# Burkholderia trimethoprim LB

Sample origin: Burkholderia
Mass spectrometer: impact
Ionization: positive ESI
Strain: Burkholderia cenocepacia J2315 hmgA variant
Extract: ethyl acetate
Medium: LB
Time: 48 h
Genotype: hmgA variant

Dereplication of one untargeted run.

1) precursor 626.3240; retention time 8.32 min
> 50 %: 183.1484 [C10H19N2O+]; 273.1344 [C14H17N4O2+]; 326.2072
15–50 %: 70.0647 [C4H8N+]; 116.0699 [C5H10NO2+]; 188.0450 [C9H6N3O2+]; 206.0556 [C9H8N3O3+]; 211.1440 [C11H19N2O2+]; 301.1293 [C15H17N4O3+]; 398.1823; 511.2664; 626.3264 [precursor]
≤ 15 %: 71.0685; 184.1523; 189.0491; 212.1474; 229.1541 [C11H21N2O3+]; 274.1359; 302.1322; 327.2105; 399.1863; 512.2699
Which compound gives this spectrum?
Ion C31H44N7O7+, likely [M+H]+ of C31H43N7O7; structure open. Class: Carboxylic acids and derivatives.

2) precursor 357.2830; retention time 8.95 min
> 50 %: 357.2855 [precursor]
15–50 %: 116.0701 [C5H10NO2+]
≤ 15 %: 70.0647 [C4H8N+]; 112.0864 [C5H10N3+]; 115.0866 [C5H11N2O+]; 130.0978 [C5H12N3O+]; 158.0917 [C6H12N3O2+]; 175.1186 [C6H15N4O2+]
Best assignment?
Formula C18H36N4O3, ion [M+H]+. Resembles Arg-C12:0 (CCCCCCCCCCCC(=O)NC(CCCN=C(N)N)C(=O)O) but not peak for peak; possibly an isomer. Branching and double-bond position are not determined by this spectrum. Compound class: Organic acids and derivatives > Carboxylic acids and derivatives.

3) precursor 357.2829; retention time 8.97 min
> 50 %: 357.2854 [precursor]
15–50 %: 116.0703 [C5H10NO2+]; 158.0919 [C6H12N3O2+]
≤ 15 %: 70.0651 [C4H8N+]; 95.0854 [C7H11+]; 97.0755 [C5H9N2+]; 109.1014 [C8H13+]; 112.0863 [C5H10N3+]; 113.0706 [C5H9N2O+]; 114.1016 [C5H12N3+]; 115.0853; 130.0964 [C5H12N3O+]; 175.1185 [C6H15N4O2+]; 200.2004 [C12H26NO+]; 298.2374 [C17H32NO3+ (loss of CH5N3)]; 340.2586 [C18H34N3O3+ (loss of NH3)]
What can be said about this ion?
Level 2: Arg-C12:0 | C18H36N4O3 | [M+H]+ | CCCCCCCCCCCC(=O)NC(CCCN=C(N)N)C(=O)O Branching and double-bond position are not determined by this spectrum. (Organic acids and derivatives > Carboxylic acids and derivatives)

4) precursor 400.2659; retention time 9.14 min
> 50 %: 119.0486 [C8H7O+]
15–50 %: 90.0548 [C3H8NO2+]; 354.2644; 400.2684 [precursor]
≤ 15 %: 72.0440; 81.0692 [C6H9+]; 91.0541 [C7H7+]; 93.0694 [C7H9+]; 95.0851 [C7H11+]; 105.0695 [C8H9+]; 109.1008 [C8H13+]; 121.1005 [C9H13+]; 129.0540; 135.1159; 147.0655 [C6H11O4+]; 147.1164; 265.1059; 265.2149 [C17H29O2+]; 283.1178; 336.2536; 355.2675; 382.2572 [C21H36NO5+ (loss of H2O)]
Best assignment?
Ion C21H38NO6+, likely [M+H]+ of C21H37NO6; structure open.

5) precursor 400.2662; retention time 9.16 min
> 50 %: 90.0545 [C3H8NO2+]; 119.0486 [C8H7O+]; 400.2684 [precursor]
15–50 %: 81.0695 [C6H9+]; 95.0850 [C7H11+]; 336.2530 [C20H34NO3+ (loss of CH2O2 + H2O)]; 354.2628 [C20H36NO4+ (loss of CH2O2)]
≤ 15 %: 72.0439 [C3H6NO+]; 91.0544 [C7H7+]; 93.0694 [C7H9+]; 105.0694 [C8H9+]; 107.0852 [C8H11+]; 109.1008 [C8H13+]; 121.1006 [C9H13+]; 123.1163 [C9H15+]; 135.1161 [C10H15+]; 147.0653 [C6H11O4+]; 265.1071; 265.2157 [C17H29O2+]; 283.1177; 355.2677; 382.2582 [C21H36NO5+ (loss of H2O)]
What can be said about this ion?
Ion C21H38NO6+, likely [M+H]+ of C21H37NO6; structure open.

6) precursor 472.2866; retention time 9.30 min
> 50 %: 90.0545 [C3H8NO2+]; 382.2941 [C22H40NO4+ (loss of C2H2O4)]; 472.2887 [precursor]
15–50 %: 81.0693 [C6H9+]; 93.0695 [C7H9+]; 95.0851 [C7H11+]; 109.1006 [C8H13+]; 121.1008 [C9H13+]; 350.2694; 383.2966; 454.2791 [C24H40NO7+ (loss of H2O)]
≤ 15 %: 87.0439 [C4H7O2+]; 91.0550; 104.0702 [C4H10NO2+]; 105.0699 [C8H9+]; 107.0845 [C8H11+]; 123.1153; 131.0860 [C10H11+]; 135.1164 [C10H15+]; 149.1314 [C11H17+]; 287.1998; 337.2366 [C20H33O4+]
Which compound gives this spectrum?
Composition C24H42NO8+; not identified further.

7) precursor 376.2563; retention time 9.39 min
> 50 %: 376.2591 [precursor]
15–50 %: 292.2018 [C16H26N3O2+ (loss of C5H8O)]
≤ 15 %: 120.0804 [C8H10N+]; 125.0710 [C6H9N2O+]; 126.0547 [C6H8NO2+]; 191.1176 [C11H15N2O+]; 208.1438 [C11H18N3O+]; 209.1282 [C11H17N2O2+]; 218.1284 [C12H16N3O+]; 219.1129 [C12H15N2O2+]; 275.1749 [C16H23N2O2+]; 276.1784; 293.1898; 302.1864 [C17H24N3O2+ (loss of C4H10O)]; 303.1897
What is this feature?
Composition C21H34N3O3+; not identified further. Class: Benzene and substituted derivatives.

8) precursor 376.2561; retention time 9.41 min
> 50 %: 376.2595 [precursor]
15–50 %: 209.1284 [C11H17N2O2+]; 292.2021 [C16H26N3O2+ (loss of C5H8O)]; 302.1862 [C17H24N3O2+ (loss of C4H10O)]
≤ 15 %: 120.0809 [C8H10N+]; 125.0709 [C6H9N2O+]; 126.0546 [C6H8NO2+]; 191.1174 [C11H15N2O+]; 208.1445 [C11H18N3O+]; 210.1129 [C11H16NO3+]; 210.1308; 218.1287 [C12H16N3O+]; 219.1129 [C12H15N2O2+]; 274.1920; 275.1756 [C16H23N2O2+]; 276.1790; 293.1862 [C16H25N2O3+ (loss of C5H9N)]; 294.1910; 303.1894; 343.2261; 358.2481
Which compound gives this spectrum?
Composition C21H34N3O3+; not identified further. Class: Benzene and substituted derivatives.
